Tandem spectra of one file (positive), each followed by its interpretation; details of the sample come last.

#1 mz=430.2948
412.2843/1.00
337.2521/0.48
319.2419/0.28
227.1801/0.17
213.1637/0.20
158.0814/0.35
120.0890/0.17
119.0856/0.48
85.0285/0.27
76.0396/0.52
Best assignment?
The ion is C26H40NO4+. Estimated probability 1.00. RT = 5.0 min.
Assigned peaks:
  76.0396: C2H6NO2+
  85.0285: C4H5O2+
  119.0856: C9H11+
  158.0814: C7H12NO3+
  213.1637: C16H21+
  227.1801: C17H23+
  319.2419: C24H31+ (loss of C2H9NO4)
  337.2521: C24H33O+ (loss of C2H7NO3)
  412.2843: C26H38NO3+ (loss of H2O)

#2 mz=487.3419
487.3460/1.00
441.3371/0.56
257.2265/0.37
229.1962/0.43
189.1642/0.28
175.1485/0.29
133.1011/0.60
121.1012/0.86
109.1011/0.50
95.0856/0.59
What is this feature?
The ion is C30H47O5+. Estimated probability 1.00. RT = 6.0 min.
Assigned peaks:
  95.0856: C7H11+
  109.1011: C8H13+
  121.1012: C9H13+
  133.1011: C10H13+
  175.1485: C13H19+
  189.1642: C14H21+
  229.1962: C17H25+
  257.2265: C19H29+
  441.3371: C29H45O3+ (loss of CH2O2)
  487.3460: C30H47O5+ (precursor)

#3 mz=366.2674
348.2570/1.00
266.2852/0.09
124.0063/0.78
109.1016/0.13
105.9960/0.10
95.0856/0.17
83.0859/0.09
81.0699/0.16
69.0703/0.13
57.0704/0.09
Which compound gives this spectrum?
Ion C18H40NO4S+, likely [M+H]+ of C18H39NO4S; structure open. Class: Organic sulfonic acids and derivatives. Estimated probability 0.98. RT = 6.1 min.
Assigned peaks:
  57.0704: C4H9+
  69.0703: C5H9+
  81.0699: C6H9+
  83.0859: C6H11+
  95.0856: C7H11+
  105.9960: C2H4NO2S+
  109.1016: C8H13+
  124.0063: C2H6NO3S+
  266.2852: C18H36N+ (loss of H4O4S)
  348.2570: C18H38NO3S+ (loss of H2O)
Chance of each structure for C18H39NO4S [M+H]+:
  0.49 2-amino-3-hydroxy-octadecane-1-sulfonate, CCCCCCCCCCCCCCCC(O)C(N)CS(=O)(=O)O
  0.51 other

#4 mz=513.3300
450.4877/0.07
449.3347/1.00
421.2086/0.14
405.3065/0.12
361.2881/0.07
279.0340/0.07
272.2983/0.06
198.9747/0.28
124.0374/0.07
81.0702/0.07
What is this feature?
Unknown. RT = 6.4 min

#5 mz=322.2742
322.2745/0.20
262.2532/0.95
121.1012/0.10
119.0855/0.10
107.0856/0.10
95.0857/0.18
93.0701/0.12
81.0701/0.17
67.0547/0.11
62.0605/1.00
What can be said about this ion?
Lipid: NAE 18:3 (C20H35NO2, [M+H]+). RT = 6.6 min.
Assigned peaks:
  62.0605: C2H8NO+
  67.0547: C5H7+
  81.0701: C6H9+
  93.0701: C7H9+
  95.0857: C7H11+
  107.0856: C8H11+
  119.0855: C9H11+
  121.1012: C9H13+
  262.2532: C18H32N+ (loss of C2H4O2)
  322.2745: C20H36NO2+ (precursor)

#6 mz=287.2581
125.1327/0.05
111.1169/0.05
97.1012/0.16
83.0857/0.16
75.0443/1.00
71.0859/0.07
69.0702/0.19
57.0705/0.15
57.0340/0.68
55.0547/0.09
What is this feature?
Ion C17H35O3+, likely [M+H]+ of C17H34O3; structure open. Estimated probability 0.98. RT = 6.2 min.
Assigned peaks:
  55.0547: C4H7+
  57.0340: C3H5O+
  57.0705: C4H9+
  69.0702: C5H9+
  71.0859: C5H11+
  75.0443: C3H7O2+
  83.0857: C6H11+
  97.1012: C7H13+ (loss of C10H22O3)
  111.1169: C8H15+ (loss of C9H20O3)
  125.1327: C9H17+ (loss of C8H18O3)

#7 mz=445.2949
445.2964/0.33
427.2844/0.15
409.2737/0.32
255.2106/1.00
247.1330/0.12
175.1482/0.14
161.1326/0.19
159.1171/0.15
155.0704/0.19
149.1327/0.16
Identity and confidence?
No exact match. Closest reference: a known compound, CC(C(=O)Oc1coc(CO)cc1=O)C1CCC2C3C(O)CC4CC(O)CCC4(C)C3CCC12C ([M+H]+ 489.2847), shifted by -43.9898 (-CO2). Formula C27H40O5, [M+H]+. The scaffold is a hypothesis. RT = 5.3 min.
Assigned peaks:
  149.1327: C11H17+
  159.1171: C12H15+
  161.1326: C12H17+
  175.1482: C13H19+
  247.1330: C15H19O3+ (loss of C12H22O2)
  255.2106: C19H27+ (loss of C8H14O5)
  409.2737: C27H37O3+ (loss of 2 H2O)
  427.2844: C27H39O4+ (loss of H2O)
  445.2964: C27H41O5+ (precursor)

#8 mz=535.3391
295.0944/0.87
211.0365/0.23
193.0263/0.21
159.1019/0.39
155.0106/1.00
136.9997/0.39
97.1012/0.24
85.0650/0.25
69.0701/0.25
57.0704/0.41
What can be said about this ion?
The ion is C32H48NaO5+. This ion alone may not settle the call. Estimated probability 0.91. RT = 7.9 min.
Assigned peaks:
  57.0704: C4H9+
  69.0701: C5H9+
  85.0650: C5H9O+
  97.1012: C7H13+
  159.1019: C8H15O3+
  193.0263: C11H6NaO2+
  211.0365: C11H8NaO3+
  295.0944: C16H16NaO4+

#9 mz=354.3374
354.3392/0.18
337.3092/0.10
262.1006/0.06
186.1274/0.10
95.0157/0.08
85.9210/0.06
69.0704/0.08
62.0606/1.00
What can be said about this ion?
Lipid: NAE 20:1 (C22H43NO2, [M+H]+). RT = 8.2 min.
Assigned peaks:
  62.0606: C2H8NO+
  69.0704: C5H9+
  354.3392: C22H44NO2+ (precursor)

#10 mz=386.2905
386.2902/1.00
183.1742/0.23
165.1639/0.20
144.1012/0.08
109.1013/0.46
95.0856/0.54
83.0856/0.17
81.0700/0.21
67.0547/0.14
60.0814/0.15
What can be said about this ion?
Ion C21H40NO5+, likely [M+H]+ of C21H39NO5; structure open. Estimated probability 0.81. RT = 5.2 min.
Assigned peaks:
  60.0814: C3H10N+
  67.0547: C5H7+
  81.0700: C6H9+
  83.0856: C6H11+
  95.0856: C7H11+
  109.1013: C8H13+
  144.1012: C7H14NO2+
  165.1639: C12H21+
  183.1742: C12H23O+
  386.2902: C21H40NO5+ (precursor)

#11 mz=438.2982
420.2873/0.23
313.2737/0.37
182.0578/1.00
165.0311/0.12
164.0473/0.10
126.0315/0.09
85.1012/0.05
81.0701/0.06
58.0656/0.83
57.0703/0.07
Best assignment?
Ion C21H45NO6P+, likely [M+H]+ of C21H44NO6P; structure open. Estimated probability 0.90. RT = 6.2 min.
Assigned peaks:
  57.0703: C4H9+
  58.0656: C3H8N+
  81.0701: C6H9+
  85.1012: C6H13+
  126.0315: C2H9NO3P+
  164.0473: C5H11NO3P+
  165.0311: C5H10O4P+
  182.0578: C5H13NO4P+
  313.2737: C19H37O3+ (loss of C2H8NO3P)
  420.2873: C21H43NO5P+ (loss of H2O)

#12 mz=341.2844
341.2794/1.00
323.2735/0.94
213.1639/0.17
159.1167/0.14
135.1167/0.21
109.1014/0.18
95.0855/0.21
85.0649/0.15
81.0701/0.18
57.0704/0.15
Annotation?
[M+H-2H2O]+ of Lithocholic acid (C24H40O3); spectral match. CC(CCC(=O)O)C1CCC2C3CCC4CC(O)CCC4(C)C3CCC12C. RT = 6.7 min.
Assigned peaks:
  81.0701: C6H9+
  85.0649: C5H9O+
  95.0855: C7H11+
  109.1014: C8H13+
  135.1167: C10H15+
  159.1167: C12H15+ (loss of C12H22O)
  213.1639: C16H21+ (loss of C8H16O)
  323.2735: C24H35+ (loss of H2O)

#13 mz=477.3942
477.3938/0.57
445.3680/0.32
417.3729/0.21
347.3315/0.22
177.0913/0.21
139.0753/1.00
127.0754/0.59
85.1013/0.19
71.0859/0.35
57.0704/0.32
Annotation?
The ion is C30H53O4+. Estimated probability 0.98. RT = 9.1 min.
Assigned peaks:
  57.0704: C4H9+
  71.0859: C5H11+
  85.1013: C6H13+
  127.0754: C7H11O2+
  139.0753: C8H11O2+
  177.0913: C11H13O2+
  347.3315: C24H43O+ (loss of C6H10O3)
  417.3729: C28H49O2+ (loss of C2H4O2)
  445.3680: C29H49O3+ (loss of CH4O)
  477.3938: C30H53O4+ (precursor)

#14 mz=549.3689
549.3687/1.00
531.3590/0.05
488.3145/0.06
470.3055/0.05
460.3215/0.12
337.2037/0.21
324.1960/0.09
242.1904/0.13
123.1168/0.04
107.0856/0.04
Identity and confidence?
Best ion formula, uncertain: C34H49N2O4+. Estimated probability 0.56. RT = 6.1 min.
Assigned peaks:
  107.0856: C8H11+
  123.1168: C9H15+
  242.1904: C17H24N+
  324.1960: C21H26NO2+
  337.2037: C22H27NO2+•
  460.3215: C31H42NO2+ (loss of C3H7NO2)
  470.3055: C32H40NO2+ (loss of C2H9NO2)
  531.3590: C34H47N2O3+ (loss of H2O)
  549.3687: C34H49N2O4+ (precursor)

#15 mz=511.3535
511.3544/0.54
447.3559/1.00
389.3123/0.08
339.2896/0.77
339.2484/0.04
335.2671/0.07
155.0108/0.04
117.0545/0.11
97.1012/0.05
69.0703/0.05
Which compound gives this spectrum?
Not annotated. RT = 6.9 min

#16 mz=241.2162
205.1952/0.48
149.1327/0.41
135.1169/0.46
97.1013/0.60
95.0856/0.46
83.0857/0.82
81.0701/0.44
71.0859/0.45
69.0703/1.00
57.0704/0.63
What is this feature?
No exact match. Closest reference: 16-hydroxypalmitic acid, O=C(O)CCCCCCCCCCCCCCCO ([M+H-H2O]+ 255.2319), shifted by -14.0157 (-CH2). That gives C15H29O2+. RT = 7.0 min.
Assigned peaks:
  57.0704: C4H9+ (loss of C11H20O2)
  69.0703: C5H9+ (loss of C10H20O2)
  71.0859: C5H11+ (loss of C10H18O2)
  81.0701: C6H9+ (loss of C9H20O2)
  83.0857: C6H11+ (loss of C9H18O2)
  95.0856: C7H11+ (loss of C8H18O2)
  97.1013: C7H13+ (loss of C8H16O2)
  205.1952: C15H25+ (loss of 2 H2O)

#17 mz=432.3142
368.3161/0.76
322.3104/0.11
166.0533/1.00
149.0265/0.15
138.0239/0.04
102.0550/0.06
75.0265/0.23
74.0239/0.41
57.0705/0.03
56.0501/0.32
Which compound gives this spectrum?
Ion C23H46NO4S+, likely [M+H]+ of C23H45NO4S; structure open. Estimated probability 0.99. RT = 7.5 min.
Assigned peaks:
  56.0501: C3H6N+
  74.0239: C2H4NO2+
  75.0265: C3H7S+
  102.0550: C4H8NO2+
  149.0265: C5H9O3S+
  166.0533: C5H12NO3S+
  322.3104: C21H40NO+ (loss of C2H6O3S)
  368.3161: C22H42NO3+ (loss of CH4OS)
Chance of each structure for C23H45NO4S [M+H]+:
  0.17 4-methylsulfinyl-2-(octadecanoylamino)butanoic acid, CCCCCCCCCCCCCCCCCC(=O)NC(CCS(C)=O)C(=O)O (in silico)
  0.83 other

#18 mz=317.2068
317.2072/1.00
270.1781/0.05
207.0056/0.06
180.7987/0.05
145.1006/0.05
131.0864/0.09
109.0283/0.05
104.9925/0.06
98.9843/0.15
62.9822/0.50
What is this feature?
Unassigned. RT = 7.2 min

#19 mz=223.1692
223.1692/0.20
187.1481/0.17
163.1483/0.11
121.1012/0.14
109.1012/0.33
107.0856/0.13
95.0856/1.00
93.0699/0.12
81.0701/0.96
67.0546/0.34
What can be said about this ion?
Level 3: related to FA 18:3 ethyl ester, with -C6H12 (-84.0939 Da). Likely C14H22O2, observed as [M+H]+. Reads as C6H12 fewer (shorter chain). The link is tentative. RT = 6.4 min.
Assigned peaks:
  67.0546: C5H7+ (loss of C9H16O2)
  81.0701: C6H9+ (loss of C8H14O2)
  93.0699: C7H9+ (loss of C7H14O2)
  95.0856: C7H11+ (loss of C7H12O2)
  107.0856: C8H11+ (loss of C6H12O2)
  109.1012: C8H13+ (loss of C6H10O2)
  121.1012: C9H13+ (loss of C5H10O2)
  163.1483: C12H19+ (loss of C2H4O2)
  187.1481: C14H19+ (loss of 2 H2O)
  223.1692: C14H23O2+ (precursor)

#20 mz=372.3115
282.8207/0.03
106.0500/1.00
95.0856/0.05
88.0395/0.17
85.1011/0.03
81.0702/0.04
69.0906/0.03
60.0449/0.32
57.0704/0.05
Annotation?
The ion is C21H42NO4+. Class: Carboxylic acids and derivatives. Estimated probability 1.00. RT = 7.7 min.
Assigned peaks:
  57.0704: C4H9+
  60.0449: C2H6NO+
  88.0395: C3H6NO2+
  95.0856: C7H11+
  106.0500: C3H8NO3+

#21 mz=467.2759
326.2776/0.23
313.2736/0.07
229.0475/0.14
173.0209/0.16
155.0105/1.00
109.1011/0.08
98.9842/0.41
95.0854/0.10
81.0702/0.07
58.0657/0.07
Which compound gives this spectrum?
Ion C22H44O8P+, likely [M+H]+ of C22H43O8P; structure open. Estimated probability 0.92. RT = 6.2 min.
Assigned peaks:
  81.0702: C6H9+
  95.0854: C7H11+
  98.9842: H4O4P+
  109.1011: C8H13+
  155.0105: C3H8O5P+
  173.0209: C3H10O6P+
  229.0475: C6H14O7P+
  313.2736: C19H37O3+ (loss of C3H7O5P)

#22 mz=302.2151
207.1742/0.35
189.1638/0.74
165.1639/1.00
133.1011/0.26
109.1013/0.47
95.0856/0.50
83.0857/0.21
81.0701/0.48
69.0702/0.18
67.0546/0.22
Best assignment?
Best ion formula, uncertain: C16H32NO2S+. Estimated probability 0.81. RT = 5.2 min.
Assigned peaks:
  67.0546: C5H7+
  69.0702: C5H9+
  81.0701: C6H9+
  83.0857: C6H11+
  95.0856: C7H11+
  109.1013: C8H13+ (loss of C8H19NO2S)
  133.1011: C10H13+ (loss of C6H19NO2S)
  165.1639: C12H21+ (loss of C4H11NO2S)
  189.1638: C14H21+ (loss of C2H11NO2S)
  207.1742: C14H23O+ (loss of C2H9NOS)

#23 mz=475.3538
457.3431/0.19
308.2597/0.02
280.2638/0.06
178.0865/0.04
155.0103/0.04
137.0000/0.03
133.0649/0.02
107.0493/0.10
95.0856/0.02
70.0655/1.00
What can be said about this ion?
Best ion formula, uncertain: C28H47N2O4+. Estimated probability 0.78. RT = 6.7 min.
Assigned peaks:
  70.0655: C4H8N+
  107.0493: C7H7O+
  178.0865: C10H12NO2+
  280.2638: C18H34NO+ (loss of C10H13NO3)
  457.3431: C28H45N2O3+ (loss of H2O)

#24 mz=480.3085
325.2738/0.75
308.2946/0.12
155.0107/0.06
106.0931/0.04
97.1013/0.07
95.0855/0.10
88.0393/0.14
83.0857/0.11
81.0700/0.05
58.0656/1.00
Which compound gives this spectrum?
Ion C23H47NO7P+, likely [M+H]+ of C23H46NO7P; structure open. Class: Glycerophospholipids. Estimated probability 0.94. RT = 6.2 min.
Assigned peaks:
  58.0656: C3H8N+
  81.0700: C6H9+
  83.0857: C6H11+
  88.0393: C3H6NO2+
  95.0855: C7H11+
  97.1013: C7H13+
  155.0107: C3H8O5P+
  308.2946: C20H38NO+ (loss of C3H9O6P)
  325.2738: C20H37O3+ (loss of C3H10NO4P)

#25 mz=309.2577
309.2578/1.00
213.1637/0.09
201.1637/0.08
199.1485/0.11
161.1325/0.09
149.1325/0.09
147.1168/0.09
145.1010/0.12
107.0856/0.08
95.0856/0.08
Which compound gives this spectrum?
The ion is C23H33+. This ion alone may not settle the call. Estimated probability 0.97. RT = 5.3 min.
Assigned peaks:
  95.0856: C7H11+
  107.0856: C8H11+
  145.1010: C11H13+ (loss of C12H20)
  147.1168: C11H15+ (loss of C12H18)
  149.1325: C11H17+ (loss of C12H16)
  161.1325: C12H17+ (loss of C11H16)
  199.1485: C15H19+ (loss of C8H14)
  201.1637: C15H21+ (loss of C8H12)
  213.1637: C16H21+ (loss of C7H12)
  309.2578: C23H33+ (precursor)

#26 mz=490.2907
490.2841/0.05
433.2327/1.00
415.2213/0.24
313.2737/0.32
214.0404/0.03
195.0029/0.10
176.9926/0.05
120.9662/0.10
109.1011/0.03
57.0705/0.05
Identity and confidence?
Ion C22H46NNaO7P+, likely [M+Na]+ of C22H46NO7P; structure open. Estimated probability 0.97. RT = 6.3 min.
Assigned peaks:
  57.0705: C4H9+
  176.9926: C3H7NaO5P+
  195.0029: C3H9NaO6P+
  313.2737: C19H37O3+ (loss of C3H9NNaO4P)
  415.2213: C19H37NaO6P+ (loss of C3H9NO)
  433.2327: C19H39NaO7P+ (loss of C3H7N)
Chance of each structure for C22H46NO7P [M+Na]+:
  0.18 CCCCCCCCCCCCCCCC(=O)OCC(O)COP(=O)(O)OCCNC (in silico)
  0.82 other

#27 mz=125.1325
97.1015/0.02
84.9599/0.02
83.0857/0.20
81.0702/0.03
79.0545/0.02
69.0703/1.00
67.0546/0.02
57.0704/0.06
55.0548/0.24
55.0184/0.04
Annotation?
The ion is C9H17+. Estimated probability 1.00. RT = 7.2 min.
Assigned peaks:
  55.0548: C4H7+ (loss of C5H10)
  57.0704: C4H9+ (loss of C5H8)
  69.0703: C5H9+ (loss of C4H8)
  83.0857: C6H11+ (loss of C3H6)

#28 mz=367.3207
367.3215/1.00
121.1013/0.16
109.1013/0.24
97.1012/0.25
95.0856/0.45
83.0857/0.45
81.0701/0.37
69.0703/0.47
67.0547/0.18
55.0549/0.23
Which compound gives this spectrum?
[M+H-H2O]+ of MG 20:1, C23H44O4. Estimated probability 0.93. RT = 7.1 min.
Assigned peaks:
  55.0549: C4H7+
  67.0547: C5H7+
  69.0703: C5H9+
  81.0701: C6H9+
  83.0857: C6H11+
  95.0856: C7H11+
  97.1012: C7H13+
  109.1013: C8H13+
  121.1013: C9H13+
  367.3215: C23H43O3+ (precursor)

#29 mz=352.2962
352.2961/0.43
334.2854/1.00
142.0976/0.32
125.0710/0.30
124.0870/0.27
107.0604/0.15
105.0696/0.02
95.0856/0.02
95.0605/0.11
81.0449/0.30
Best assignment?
Ion C20H38N3O2+, likely [M+H]+ of C20H37N3O2; structure open. Estimated probability 0.99. RT = 5.4 min.
Assigned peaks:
  81.0449: C4H5N2+
  95.0605: C5H7N2+
  107.0604: C6H7N2+
  124.0870: C6H10N3+
  125.0710: C6H9N2O+
  142.0976: C6H12N3O+
  334.2854: C20H36N3O+ (loss of H2O)
  352.2961: C20H38N3O2+ (precursor)
Chance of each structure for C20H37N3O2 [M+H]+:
  0.21 CCCCCCCCCCCCCC(=O)NC(CO)Cc1cnc[nH]1 (in silico)
  0.79 other

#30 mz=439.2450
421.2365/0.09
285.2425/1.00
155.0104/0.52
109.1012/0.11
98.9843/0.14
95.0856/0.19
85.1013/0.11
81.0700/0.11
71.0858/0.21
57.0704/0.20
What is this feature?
The ion is C20H40O8P+. Estimated probability 0.97. RT = 5.7 min.
Assigned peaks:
  57.0704: C4H9+
  71.0858: C5H11+
  81.0700: C6H9+
  85.1013: C6H13+
  95.0856: C7H11+
  98.9843: H4O4P+
  109.1012: C8H13+
  155.0104: C3H8O5P+
  285.2425: C17H33O3+ (loss of C3H7O5P)
  421.2365: C20H38O7P+ (loss of H2O)

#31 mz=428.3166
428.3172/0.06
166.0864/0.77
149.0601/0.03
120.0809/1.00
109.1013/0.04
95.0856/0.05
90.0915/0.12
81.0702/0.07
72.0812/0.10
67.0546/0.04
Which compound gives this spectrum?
Ion C27H42NO3+, likely [M+H]+ of C27H41NO3; structure open. Estimated probability 0.95. RT = 7.9 min.
Assigned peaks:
  72.0812: C4H10N+
  81.0702: C6H9+
  90.0915: C4H12NO+
  95.0856: C7H11+
  120.0809: C8H10N+
  166.0864: C9H12NO2+
  428.3172: C27H42NO3+ (precursor)

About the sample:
Source given for the study: environmental samples
Acquired on: Q Exactive
This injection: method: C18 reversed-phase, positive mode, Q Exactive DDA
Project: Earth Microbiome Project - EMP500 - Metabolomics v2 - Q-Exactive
